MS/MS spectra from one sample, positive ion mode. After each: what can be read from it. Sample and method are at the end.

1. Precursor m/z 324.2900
{"ions": {"307.264": [999, "C20H35O2+"],"95.086": [940, "C7H11+"],"81.070": [811, "C6H9+"],"109.101": [659, "C8H13+"],"123.117": [367, "C9H15+"],"324.291": [222, "C20H38NO2+ (precursor)"],"127.112": [211, "C8H15O+"],"147.117": [211, "C11H15+"],"83.086": [177, "C6H11+"],"121.101": 164}}
The ion is C20H38NO2+. Eluted at 10.7 min.

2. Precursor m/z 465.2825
{"ions": {"465.283": [999, "C24H42NaO7+ (precursor)"],"447.272": [355, "C24H40NaO6+"],"321.204": [134, "C17H30NaO4+"],"303.193": [74, "C17H28NaO3+"],"321.167": [70, "C16H26NaO5+"],"359.256": [26, "C21H36NaO3+"],"93.070": [20, "C7H9+"],"237.110": [20, "C11H18NaO4+"],"105.070": [20, "C8H9+"],"339.178": [19, "C16H28NaO6+"]}}
Likely formula C24H42O7 ([M+Na]+, ion C24H42NaO7+). Eluted at 9.7 min.

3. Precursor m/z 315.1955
{"ions": {"315.196": [999, "C20H27O3+ (precursor)"],"297.186": [527, "C20H25O2+"],"93.070": [456, "C7H9+"],"119.086": [317, "C9H11+"],"297.298": 309,"201.127": [304, "C14H17O+"],"107.086": [289, "C8H11+"],"105.070": [283, "C8H9+"],"95.086": [275, "C7H11+"],"133.101": 270}}
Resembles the [M+H-H2O]+ spectrum of 7-hydroxy-10-(hydroxymethyl)-4,8,11,15-tetramethylbicyclo[11.2.0]pentadeca-4,8,14-trien-6-one (CC1=CC(=O)C(O)C(C)=CC(CO)C(C)CC2C=C(C)C2CC1, m/z 301.2162); the precursor differs by +O -H2. That gives C20H27O3+. The link is tentative. Eluted at 10.1 min.

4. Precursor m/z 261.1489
{"ions": {"261.149": [999, "C16H21O3+ (precursor)"],"187.148": [159, "C14H19+"],"215.144": [122, "C15H19O+"],"145.102": 115,"173.133": [110, "C13H17+"],"159.117": [99, "C12H15+"],"133.101": 89,"173.096": [85, "C12H13O+"],"243.174": 83,"119.086": [77, "C9H11+"]}}
The ion is C16H21O3+. Eluted at 10.6 min.

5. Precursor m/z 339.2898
{"ions": {"109.101": [999, "C8H13+"],"321.279": [713, "C21H37O2+"],"95.086": [528, "C7H11+"],"151.148": [444, "C11H19+"],"123.117": [420, "C9H15+"],"121.101": 314,"149.133": [312, "C11H17+"],"137.096": [308, "C9H13O+"],"83.086": [272, "C6H11+"],"81.070": [260, "C6H9+"]}}
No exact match. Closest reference: FA 18:2 ([M+H]+ 281.2475), shifted by +58.0419 (+C3H6O). Formula C21H38O3, [M+H]+. Treat the relationship as a lead only. Eluted at 10.8 min.

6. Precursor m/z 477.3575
{"ions": {"159.117": [999, "C12H15+"],"119.086": [850, "C9H11+"],"95.086": [828, "C7H11+"],"107.086": [708, "C8H11+"],"109.101": [624, "C8H13+"],"93.070": [567, "C7H9+"],"81.070": [533, "C6H9+"],"133.101": 518,"121.101": 515,"105.070": [510, "C8H9+"]}}
The ion is C29H49O5+. Eluted at 9.8 min.

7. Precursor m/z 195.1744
{"ions": {"195.175": [999, "C13H23O+ (precursor)"],"139.112": [268, "C9H15O+"],"125.096": [253, "C8H13O+"],"167.071": 102,"95.049": [89, "C6H7O+"],"121.101": 84,"89.060": 72,"135.117": [69, "C10H15+"],"107.086": [67, "C8H11+"],"111.081": [60, "C7H11O+"]}}
Likely formula C13H22O ([M+H]+, ion C13H23O+). Eluted at 10.4 min.

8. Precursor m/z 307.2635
{"ions": {"307.263": [999, "C20H35O2+ (precursor)"],"95.086": [196, "C7H11+"],"149.024": 189,"284.030": 180,"81.070": [178, "C6H9+"],"121.101": 166,"109.101": [163, "C8H13+"],"83.086": [148, "C6H11+"],"107.086": [145, "C8H11+"],"93.070": [132, "C7H9+"]}}
The ion is C20H35O2+. Eluted at 10.9 min.

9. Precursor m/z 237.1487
{"ions": {"177.128": [999, "C12H17O+"],"237.148": [945, "C14H21O3+ (precursor)"],"173.133": [907, "C13H17+"],"219.138": [598, "C14H19O2+"],"121.101": 446,"133.101": 424,"205.123": 383,"191.143": [364, "C13H19O+"],"149.133": [246, "C11H17+"],"107.086": [221, "C8H11+"]}}
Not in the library, but it fragments like Damsin (C=C1C(=O)OC2C1CCC(C)C1CCC(=O)C12C) offset by -12.0000 = -C. Formula C14H20O3, [M+H]+. The formula is firmer than the structure. Eluted at 9.5 min.

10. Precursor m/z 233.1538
{"ions": {"233.154": [999, "C15H21O2+ (precursor)"],"177.091": [118, "C11H13O2+"],"149.097": [76, "C10H13O+"],"159.117": [65, "C12H15+"],"173.133": [64, "C13H17+"],"145.101": 63,"215.180": 58,"119.086": [55, "C9H11+"],"107.086": [53, "C8H11+"],"173.096": [52, "C12H13O+"]}}
The ion is C15H21O2+. Eluted at 10.6 min.

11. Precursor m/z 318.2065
{"ions": {"262.144": [999, "C15H20NO3+"],"318.210": [114, "C19H28NO3+ (precursor)"],"109.101": [58, "C8H13+"],"161.096": [49, "C11H13O+"],"95.086": [43, "C7H11+"],"300.203": 39,"97.065": 35,"81.070": 32,"282.316": 31,"110.096": 30}}
The ion is C19H28NO3+. Eluted at 10.5 min.

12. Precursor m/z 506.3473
{"ions": {"195.138": [999, "C12H19O2+"],"109.101": [328, "C8H13+"],"151.148": [189, "C11H19+"],"95.086": [169, "C7H11+"],"149.133": [156, "C11H17+"],"125.096": [130, "C8H13O+"],"139.075": [121, "C8H11O2+"],"167.143": [119, "C11H19O+"],"489.323": [91, "C29H45O6+"],"111.081": [91, "C7H11O+"]}}
The ion is C29H48NO6+. Eluted at 11.3 min.

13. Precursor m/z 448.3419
{"ions": {"112.112": [999, "C7H14N+"],"448.342": [767, "C27H46NO4+ (precursor)"],"430.333": [451, "C27H44NO3+"],"107.086": [114, "C8H11+"],"109.101": [109, "C8H13+"],"133.101": 108,"412.327": 100,"81.070": [97, "C6H9+"],"95.085": [93, "C7H11+"],"93.070": [80, "C7H9+"]}}
The ion is C27H46NO4+. Likely class: Steroids and steroid derivatives. Eluted at 10.2 min.

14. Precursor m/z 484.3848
{"ions": {"89.060": [999, "C4H9O2+"],"95.086": [775, "C7H11+"],"133.086": 566,"85.101": [219, "C6H13+"],"151.148": [134, "C11H19+"],"177.113": [121, "C8H17O4+"],"107.086": [102, "C8H11+"],"121.101": 94,"81.070": [94, "C6H9+"],"157.101": [94, "C12H13+"]}}
Likely formula C24H50O8 ([M+NH4]+, ion C24H54NO8+). Likely class: Organooxygen compounds. Eluted at 10.4 min.
Structure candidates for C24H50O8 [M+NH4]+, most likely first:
CCCCCCCCCCOCCOCCOCCOCCOCCOCCOCCO (0.50)
none of these (0.50)

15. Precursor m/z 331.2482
{"ions": {"129.055": [999, "C6H9O3+"],"101.060": [876, "C5H9O2+"],"201.112": [865, "C10H17O4+"],"111.044": [828, "C6H7O2+"],"95.086": [716, "C7H11+"],"147.065": [705, "C6H11O4+"],"81.070": [609, "C6H9+"],"313.329": 487,"107.086": [439, "C8H11+"],"109.101": [422, "C8H13+"]}}
Likely formula C18H34O5 ([M+H]+, ion C18H35O5+). Eluted at 10.5 min.

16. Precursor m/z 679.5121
{"ions": {"227.176": [999, "C12H23N2O2+"],"340.260": [594, "C18H34N3O3+"],"199.180": [583, "C11H23N2O+"],"86.097": [516, "C5H12N+"],"453.344": [458, "C24H45N4O4+"],"566.428": [199, "C30H56N5O5+"],"295.238": [89, "C17H31N2O2+"],"425.349": [87, "C23H45N4O3+"],"267.243": 33,"538.432": 29}}
The ion is C36H67N6O6+. Eluted at 11.0 min.

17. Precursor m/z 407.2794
{"ions": {"109.101": [999, "C8H13+"],"95.086": [665, "C7H11+"],"81.070": [597, "C6H9+"],"121.101": 589,"159.117": [485, "C12H15+"],"93.070": [481, "C7H9+"],"107.086": [467, "C8H11+"],"95.049": [422, "C6H7O+"],"135.117": [394, "C10H15+"],"123.117": [382, "C9H15+"]}}
Likely formula C24H38O5 ([M+H]+, ion C24H39O5+). Eluted at 10.3 min.

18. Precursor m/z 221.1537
{"ions": {"221.154": [999, "C14H21O2+ (precursor)"],"161.133": [306, "C12H17+"],"133.101": 115,"147.117": [70, "C11H15+"],"119.086": [68, "C9H11+"],"151.075": [65, "C9H11O2+"],"179.143": 43,"189.127": 38,"175.148": [37, "C13H19+"],"203.143": [34, "C14H19O+"]}}
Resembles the [M+H-H2O]+ spectrum of Walleminone (C=C1CC(O)C(O)C(C)C(=O)CC2C1CC2(C)C, m/z 235.1693); the precursor differs by -CH2. Ion formula C14H21O2+. The scaffold is a hypothesis. Eluted at 9.6 min.

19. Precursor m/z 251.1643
{"ions": {"251.164": [999, "C15H23O3+ (precursor)"],"195.102": [721, "C11H15O3+"],"139.039": 135,"95.086": [65, "C7H11+"],"233.155": [54, "C15H21O2+"],"121.101": 53,"107.086": [52, "C8H11+"],"81.070": [48, "C6H9+"],"191.143": [47, "C13H19O+"],"219.138": 46}}
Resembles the [M+H]+ spectrum of alpha-Cyperone (C=C(C)C1C=C2C(C)C(=O)CCC2(C)CC1, m/z 219.1743); the precursor differs by +O2. So [M+H]+ of C15H22O3. The formula is firmer than the structure. Eluted at 9.8 min.

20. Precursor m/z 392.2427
{"ions": {"149.023": [999, "C8H5O3+"],"392.245": [889, "C22H34NO5+ (precursor)"],"95.086": [723, "C7H11+"],"109.101": [712, "C8H13+"],"357.206": [666, "C22H29O4+"],"374.236": 525,"119.086": [509, "C9H11+"],"93.070": [504, "C7H9+"],"121.101": 481,"133.101": 462}}
The ion is C22H34NO5+. Eluted at 9.9 min.

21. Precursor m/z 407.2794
{"ions": {"109.101": [999, "C8H13+"],"95.049": [527, "C6H7O+"],"107.086": [495, "C8H11+"],"95.086": [482, "C7H11+"],"145.101": 469,"133.101": 462,"123.117": [442, "C9H15+"],"159.117": [406, "C12H15+"],"119.086": [394, "C9H11+"],"121.101": 386}}
Likely formula C24H38O5 ([M+H]+, ion C24H39O5+). Eluted at 9.7 min.

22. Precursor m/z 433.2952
{"ions": {"143.070": [999, "C7H11O3+"],"83.049": [224, "C5H7O+"],"125.060": [168, "C7H9O2+"],"97.065": [145, "C6H9O+"],"95.086": [143, "C7H11+"],"433.296": [135, "C26H41O5+ (precursor)"],"135.117": [130, "C10H15+"],"107.085": [125, "C8H11+"],"119.086": [114, "C9H11+"],"81.070": [108, "C6H9+"]}}
The ion is C26H41O5+. Eluted at 10.8 min.

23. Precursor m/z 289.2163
{"ions": {"187.148": [999, "C14H19+"],"133.101": 859,"145.101": 615,"289.217": [510, "C19H29O2+ (precursor)"],"199.148": [319, "C15H19+"],"119.086": [299, "C9H11+"],"185.133": [298, "C14H17+"],"157.101": [238, "C12H13+"],"159.117": [235, "C12H15+"],"109.101": [229, "C8H13+"]}}
The ion is C19H29O2+. Eluted at 10.3 min.

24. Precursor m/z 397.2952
{"ions": {"121.065": [999, "C8H9O+"],"109.101": [969, "C8H13+"],"89.060": 663,"165.091": [557, "C10H13O2+"],"271.154": [474, "C14H23O5+"],"133.086": 314,"85.101": [283, "C6H13+"],"113.060": [231, "C6H9O2+"],"93.070": [205, "C7H9+"],"193.159": [158, "C13H21O+"]}}
Likely formula C23H40O5 ([M+H]+, ion C23H41O5+). Eluted at 10.7 min.
Structure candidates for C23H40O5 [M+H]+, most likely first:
nonoxynol 4, CCCCCCCCCc1ccc(OCCOCCOCCOCCO)cc1 (0.22)
none of these (0.78)

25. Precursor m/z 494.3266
{"ions": {"82.065": [999, "C5H8N+"],"149.096": [394, "C10H13O+"],"187.148": [388, "C14H19+"],"245.154": [368, "C16H21O2+"],"145.102": 338,"135.080": [311, "C9H11O+"],"149.060": [303, "C9H9O2+"],"133.101": 265,"159.117": [259, "C12H15+"],"476.316": [255, "C31H42NO3+"]}}
Tentative composition C31H44NO4+. Eluted at 11.2 min.

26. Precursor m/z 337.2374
{"ions": {"301.216": [999, "C20H29O2+"],"121.101": 682,"319.227": [584, "C20H31O3+"],"109.101": [575, "C8H13+"],"151.112": [572, "C10H15O+"],"177.164": [480, "C13H21+"],"337.238": [464, "C20H33O4+ (precursor)"],"95.085": [454, "C7H11+"],"119.086": [432, "C9H11+"],"133.101": 405}}
The ion is C20H33O4+. Eluted at 9.6 min.

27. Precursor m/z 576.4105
{"ions": {"89.060": [999, "C4H9O2+"],"133.086": 807,"277.217": [452, "C18H29O2+"],"121.065": [428, "C8H9O+"],"165.092": [303, "C10H13O2+"],"559.385": [267, "C30H55O9+"],"233.191": [254, "C16H25O+"],"177.112": [252, "C8H17O4+"],"93.070": [244, "C7H9+"],"91.054": [195, "C7H7+"]}}
The ion is C30H58NO9+. Likely class: Benzene and substituted derivatives. Eluted at 10.4 min.

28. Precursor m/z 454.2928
{"ions": {"313.274": [999, "C19H37O3+"],"95.086": [359, "C7H11+"],"93.070": [285, "C7H9+"],"367.281": 259,"81.070": [252, "C6H9+"],"121.101": 247,"109.101": [245, "C8H13+"],"107.086": [230, "C8H11+"],"105.070": [195, "C8H9+"],"282.280": [191, "C18H36NO+"]}}
lysophosphatidylethanolamine; LPE 16:0; C21H44NO7P; [M+H]+. Eluted at 10.2 min.

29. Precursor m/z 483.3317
{"ions": {"125.060": [999, "C7H9O2+"],"95.086": [603, "C7H11+"],"465.324": 603,"143.070": [531, "C7H11O3+"],"83.049": [530, "C5H7O+"],"107.086": [500, "C8H11+"],"135.117": [475, "C10H15+"],"93.070": [459, "C7H9+"],"133.101": 449,"109.101": [417, "C8H13+"]}}
The ion is C27H47O7+. Eluted at 10.2 min.

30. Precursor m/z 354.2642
{"ions": {"287.201": [999, "C19H27O2+"],"319.191": 973,"319.228": [444, "C20H31O3+"],"318.241": 414,"227.180": [265, "C17H23+"],"269.190": [213, "C19H25O+"],"137.132": [134, "C10H17+"],"241.196": [127, "C18H25+"],"277.216": [124, "C18H29O2+"],"109.101": [114, "C8H13+"]}}
Likely formula C20H32O4 ([M+NH4]+, ion C20H36NO4+). Eluted at 10.5 min.

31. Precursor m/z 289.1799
{"ions": {"289.180": [999, "C18H25O3+ (precursor)"],"271.169": [593, "C18H23O2+"],"145.101": 525,"187.148": 440,"159.117": [402, "C12H15+"],"133.101": 392,"119.086": [388, "C9H11+"],"147.117": [351, "C11H15+"],"95.086": [338, "C7H11+"],"107.086": [329, "C8H11+"]}}
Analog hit: Iloprost | CC#CCC(C)C(O)C=CC1C(O)CC2CC(=CCCCC(=O)O)CC21 | [M+H-H2O]+ | delta -54.0470 | -C4H6. That gives C18H25O3+. The formula is firmer than the structure. Eluted at 9.7 min.

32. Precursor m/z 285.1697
{"ions": {"167.107": [999, "C10H15O2+"],"169.086": [677, "C9H13O3+"],"179.143": [670, "C12H19O+"],"211.133": [664, "C12H19O3+"],"267.158": [594, "C15H23O4+"],"225.148": [411, "C13H21O3+"],"111.080": [388, "C7H11O+"],"197.153": [319, "C12H21O2+"],"207.138": [309, "C13H19O2+"],"151.075": [304, "C9H11O2+"]}}
The ion is C15H25O5+. Eluted at 10.0 min.

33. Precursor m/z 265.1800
{"ions": {"265.181": [999, "C16H25O3+ (precursor)"],"191.107": [164, "C12H15O2+"],"209.117": [145, "C12H17O3+"],"121.101": 111,"95.086": [110, "C7H11+"],"107.086": [73, "C8H11+"],"81.070": [65, "C6H9+"],"109.101": [64, "C8H13+"],"153.055": [61, "C8H9O3+"],"145.101": 58}}
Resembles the [M+H-H2O]+ spectrum of Sclareolide (CC1(C)CCCC2(C)C1CCC1(C)OC(=O)CC12, m/z 233.1900); the precursor differs by +O2. Ion formula C16H25O3+. The formula is firmer than the structure. Eluted at 10.3 min.

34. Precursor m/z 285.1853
{"ions": {"285.185": [999, "C19H25O2+ (precursor)"],"185.133": [752, "C14H17+"],"189.127": [619, "C13H17O+"],"85.028": [475, "C4H5O2+"],"199.148": [468, "C15H19+"],"159.117": [401, "C12H15+"],"133.101": 395,"171.117": [362, "C13H15+"],"145.101": 357,"81.070": [332, "C6H9+"]}}
The ion is C19H25O2+. Eluted at 10.4 min.

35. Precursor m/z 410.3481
{"ions": {"89.060": 999,"97.065": [540, "C6H9O+"],"133.086": 489,"95.086": [287, "C7H11+"],"107.086": [283, "C8H11+"],"393.323": 272,"239.149": [271, "C10H23O6+"],"93.070": [245, "C7H9+"],"121.101": 243,"81.070": [216, "C6H9+"]}}
Likely formula C21H44O6 ([M+NH4]+, ion C21H48NO6+). Likely class: Organooxygen compounds. Eluted at 10.7 min.
Structure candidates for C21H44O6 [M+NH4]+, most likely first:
2-[2-[2-[2-(2-undecoxyethoxy)ethoxy]ethoxy]ethoxy]ethanol, CCCCCCCCCCCOCCOCCOCCOCCOCCO (0.11)
none of these (0.89)

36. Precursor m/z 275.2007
{"ions": {"133.101": 999,"275.201": [658, "C18H27O2+ (precursor)"],"159.117": [564, "C12H15+"],"257.190": [486, "C18H25O+"],"173.132": [290, "C13H17+"],"119.086": [251, "C9H11+"],"257.154": 224,"201.128": [220, "C14H17O+"],"105.070": [206, "C8H9+"],"145.101": 203}}
The ion is C18H27O2+. Likely class: Prenol lipids. Eluted at 9.7 min.

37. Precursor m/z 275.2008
{"ions": {"275.201": [999, "C18H27O2+ (precursor)"],"257.190": [297, "C18H25O+"],"185.154": [219, "C11H21O2+"],"121.101": 219,"119.086": [200, "C9H11+"],"159.117": [186, "C12H15+"],"145.102": 174,"173.132": [157, "C13H17+"],"105.070": [153, "C8H9+"],"95.085": [152, "C7H11+"]}}
The ion is C18H27O2+. Eluted at 10.6 min.

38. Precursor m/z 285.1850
{"ions": {"285.185": [999, "C19H25O2+ (precursor)"],"183.117": [282, "C14H15+"],"239.180": [237, "C18H23+"],"197.133": [229, "C15H17+"],"211.149": [196, "C16H19+"],"95.086": [188, "C7H11+"],"229.123": [154, "C15H17O2+"],"157.101": [144, "C12H13+"],"109.101": [144, "C8H13+"],"121.065": [141, "C8H9O+"]}}
The ion is C19H25O2+. Eluted at 9.5 min.

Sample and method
Source given for the study: environmental samples
MS platform: Q Exactive
Study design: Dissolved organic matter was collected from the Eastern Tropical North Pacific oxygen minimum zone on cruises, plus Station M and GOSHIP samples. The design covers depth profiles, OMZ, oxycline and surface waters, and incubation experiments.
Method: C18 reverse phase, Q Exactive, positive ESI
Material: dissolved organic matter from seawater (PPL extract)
Extract: solid phase extraction (PPL), methanol
Data set: Lab ETNP 2017 and 2018
Keywords: DOM, marine metabolomes
